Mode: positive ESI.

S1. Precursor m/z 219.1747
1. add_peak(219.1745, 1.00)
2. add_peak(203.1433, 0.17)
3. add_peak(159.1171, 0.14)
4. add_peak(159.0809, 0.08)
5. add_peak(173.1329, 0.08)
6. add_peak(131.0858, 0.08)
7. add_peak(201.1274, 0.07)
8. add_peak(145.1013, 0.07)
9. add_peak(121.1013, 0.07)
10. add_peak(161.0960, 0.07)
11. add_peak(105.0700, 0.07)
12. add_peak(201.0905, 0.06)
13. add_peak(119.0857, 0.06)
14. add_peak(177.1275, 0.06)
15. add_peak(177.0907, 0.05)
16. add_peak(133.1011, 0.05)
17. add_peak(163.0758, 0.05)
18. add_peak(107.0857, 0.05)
The ion is C15H23O+. Elutes at 8.1 min.
Peaks: 105.0700: C8H9+ (C7H14O lost); 107.0857: C8H11+ (C7H12O lost); 119.0857: C9H11+ (C6H12O lost); 131.0858: C10H11+ (C5H12O lost); 133.1011: C10H13+ (C5H10O lost); 145.1013: C11H13+ (C4H10O lost); 159.1171: C12H15+ (C3H8O lost); 161.0960: C11H13O+ (C4H10 lost); 173.1329: C13H17+ (C2H6O lost); 177.1275: C12H17O+ (C3H6 lost); 203.1433: C14H19O+ (CH4 lost); 219.1745: C15H23O+ (precursor)

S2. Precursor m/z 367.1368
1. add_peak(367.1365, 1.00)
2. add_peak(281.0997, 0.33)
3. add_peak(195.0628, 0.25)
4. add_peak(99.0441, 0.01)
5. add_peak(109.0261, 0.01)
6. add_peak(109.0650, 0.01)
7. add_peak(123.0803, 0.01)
The ion is C16H24NaO8+. Elutes at 8.1 min.
Peaks: 195.0628: C8H12NaO4+ (C8H12O4 lost); 281.0997: C12H18NaO6+ (C4H6O2 lost); 367.1365: C16H24NaO8+ (precursor)

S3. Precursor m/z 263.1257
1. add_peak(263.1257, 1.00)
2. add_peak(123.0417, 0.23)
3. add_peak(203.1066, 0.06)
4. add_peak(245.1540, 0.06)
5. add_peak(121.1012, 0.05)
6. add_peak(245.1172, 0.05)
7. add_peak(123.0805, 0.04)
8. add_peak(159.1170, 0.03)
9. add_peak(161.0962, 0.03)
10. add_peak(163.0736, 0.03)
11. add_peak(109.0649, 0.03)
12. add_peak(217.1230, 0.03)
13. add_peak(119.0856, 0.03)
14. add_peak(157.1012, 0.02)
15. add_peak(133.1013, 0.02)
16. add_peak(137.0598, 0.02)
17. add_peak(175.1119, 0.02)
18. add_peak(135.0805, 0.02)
Likely formula C13H20O4 ([M+Na]+, ion C13H20NaO4+). Elutes at 8.1 min.
Peaks: 109.0649: C7H9O+ (C6H11NaO3 lost); 119.0856: C9H11+ (C4H9NaO4 lost); 123.0417: C5H8NaO2+ (C8H12O2 lost); 133.1013: C10H13+ (C3H7NaO4 lost); 135.0805: C9H11O+ (C4H9NaO3 lost); 137.0598: C8H9O2+ (C5H11NaO2 lost); 157.1012: C12H13+ (CH7NaO4 lost); 159.1170: C12H15+ (CH5NaO4 lost); 161.0962: C11H13O+ (C2H7NaO3 lost); 163.0736: C8H12NaO2+ (C5H8O2 lost); 175.1119: C12H15O+ (CH5NaO3 lost); 203.1066: C13H15O2+ (H5NaO2 lost); 263.1257: C13H20NaO4+ (precursor)

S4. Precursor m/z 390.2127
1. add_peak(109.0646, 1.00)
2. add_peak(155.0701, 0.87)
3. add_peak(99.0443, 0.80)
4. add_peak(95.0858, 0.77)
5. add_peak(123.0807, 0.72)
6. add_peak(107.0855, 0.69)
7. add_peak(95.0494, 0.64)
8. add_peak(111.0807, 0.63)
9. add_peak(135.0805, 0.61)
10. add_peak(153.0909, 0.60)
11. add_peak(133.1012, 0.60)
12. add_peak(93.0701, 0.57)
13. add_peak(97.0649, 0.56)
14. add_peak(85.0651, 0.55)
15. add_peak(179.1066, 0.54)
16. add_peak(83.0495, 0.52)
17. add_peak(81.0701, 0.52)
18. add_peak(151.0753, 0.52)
Tentative composition C18H32NO8+. Elutes at 8.1 min.
Peaks: 81.0701: C6H9+; 83.0495: C5H7O+; 85.0651: C5H9O+; 93.0701: C7H9+; 95.0494: C6H7O+; 95.0858: C7H11+; 97.0649: C6H9O+; 99.0443: C5H7O2+; 107.0855: C8H11+; 109.0646: C7H9O+; 111.0807: C7H11O+; 133.1012: C10H13+; 135.0805: C9H11O+; 151.0753: C9H11O2+; 153.0909: C9H13O2+; 155.0701: C8H11O3+; 179.1066: C11H15O2+

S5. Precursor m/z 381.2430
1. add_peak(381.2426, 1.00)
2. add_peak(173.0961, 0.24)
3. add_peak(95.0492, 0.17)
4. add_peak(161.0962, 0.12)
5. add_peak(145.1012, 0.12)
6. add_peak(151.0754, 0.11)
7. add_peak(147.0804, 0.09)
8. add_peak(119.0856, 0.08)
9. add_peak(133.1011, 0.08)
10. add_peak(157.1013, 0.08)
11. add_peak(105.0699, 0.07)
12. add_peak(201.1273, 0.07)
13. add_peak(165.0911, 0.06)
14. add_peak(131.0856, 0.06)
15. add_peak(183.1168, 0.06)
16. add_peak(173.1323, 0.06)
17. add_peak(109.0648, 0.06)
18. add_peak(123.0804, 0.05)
The ion is C25H33O3+. Elutes at 8.2 min.
Peaks: 95.0492: C6H7O+; 105.0699: C8H9+; 109.0648: C7H9O+; 119.0856: C9H11+; 131.0856: C10H11+; 133.1011: C10H13+; 145.1012: C11H13+; 147.0804: C10H11O+; 151.0754: C9H11O2+; 157.1013: C12H13+; 161.0962: C11H13O+; 165.0911: C10H13O2+; 173.0961: C12H13O+; 173.1323: C13H17+; 183.1168: C14H15+ (C11H18O3 lost); 201.1273: C14H17O+ (C11H16O2 lost); 381.2426: C25H33O3+ (precursor)

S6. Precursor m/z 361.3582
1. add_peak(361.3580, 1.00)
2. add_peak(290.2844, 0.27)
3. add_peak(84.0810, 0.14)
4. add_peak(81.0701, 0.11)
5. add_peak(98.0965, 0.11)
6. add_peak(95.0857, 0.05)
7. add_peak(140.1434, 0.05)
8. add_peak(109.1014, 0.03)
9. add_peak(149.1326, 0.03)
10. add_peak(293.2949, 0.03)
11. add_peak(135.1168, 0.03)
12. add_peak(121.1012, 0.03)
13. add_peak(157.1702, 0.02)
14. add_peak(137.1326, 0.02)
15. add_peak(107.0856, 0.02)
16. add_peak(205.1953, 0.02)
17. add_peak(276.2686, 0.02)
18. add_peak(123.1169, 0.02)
Likely formula C24H44N2 ([M+H]+, ion C24H45N2+). Elutes at 8.2 min.
Peaks: 81.0701: C6H9+; 84.0810: C5H10N+; 95.0857: C7H11+; 98.0965: C6H12N+; 107.0856: C8H11+; 109.1014: C8H13+; 123.1169: C9H15+; 135.1168: C10H15+; 137.1326: C10H17+; 140.1434: C9H18N+; 149.1326: C11H17+; 157.1702: C9H21N2+; 205.1953: C15H25+ (C9H20N2 lost); 276.2686: C19H34N+ (C5H11N lost); 290.2844: C20H36N+ (C4H9N lost); 293.2949: C19H37N2+ (C5H8 lost); 361.3580: C24H45N2+ (precursor)

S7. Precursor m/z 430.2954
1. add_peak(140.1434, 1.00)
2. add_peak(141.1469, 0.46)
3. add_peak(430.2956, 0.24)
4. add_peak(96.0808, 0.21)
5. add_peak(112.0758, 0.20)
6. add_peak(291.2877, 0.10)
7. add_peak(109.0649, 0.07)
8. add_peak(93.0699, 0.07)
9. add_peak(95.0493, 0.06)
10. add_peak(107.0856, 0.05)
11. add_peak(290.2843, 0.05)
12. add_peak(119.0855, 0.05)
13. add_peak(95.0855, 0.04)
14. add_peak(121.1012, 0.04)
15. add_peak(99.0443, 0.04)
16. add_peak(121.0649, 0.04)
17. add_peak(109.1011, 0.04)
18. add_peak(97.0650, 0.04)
The ion is C26H40NO4+. Elutes at 8.3 min.
Peaks: 93.0699: C7H9+; 95.0493: C6H7O+; 95.0855: C7H11+; 96.0808: C6H10N+; 99.0443: C5H7O2+; 107.0856: C8H11+; 109.0649: C7H9O+; 112.0758: C6H10NO+; 119.0855: C9H11+; 140.1434: C9H18N+; 290.2843: C20H36N+ (C6H4O4 lost); 430.2956: C26H40NO4+ (precursor)

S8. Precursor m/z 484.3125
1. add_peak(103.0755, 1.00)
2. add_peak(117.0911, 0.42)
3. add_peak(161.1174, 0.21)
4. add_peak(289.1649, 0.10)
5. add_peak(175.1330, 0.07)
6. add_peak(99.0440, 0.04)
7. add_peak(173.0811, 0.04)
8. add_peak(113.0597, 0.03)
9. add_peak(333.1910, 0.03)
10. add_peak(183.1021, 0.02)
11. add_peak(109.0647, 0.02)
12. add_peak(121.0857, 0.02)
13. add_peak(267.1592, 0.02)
Likely formula C22H42O10 ([M+NH4]+, ion C22H46NO10+). Elutes at 8.3 min.
Peaks: 99.0440: C5H7O2+; 103.0755: C5H11O2+; 117.0911: C6H13O2+; 161.1174: C8H17O3+; 175.1330: C9H19O3+

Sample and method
Source given for the study: environmental samples
Mass spectrometer: Q Exactive
Preparation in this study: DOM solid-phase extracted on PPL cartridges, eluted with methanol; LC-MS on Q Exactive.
Sample metadata: setting: water depth 12 m; extract: PPL solid-phase extraction, methanol; material: seawater dissolved organic matter (PPL extract)
Dataset: DOM - Patagonia Fjord
Keywords: DOM, non-targted metabolomics, Sea water, Patagonia
MassIVE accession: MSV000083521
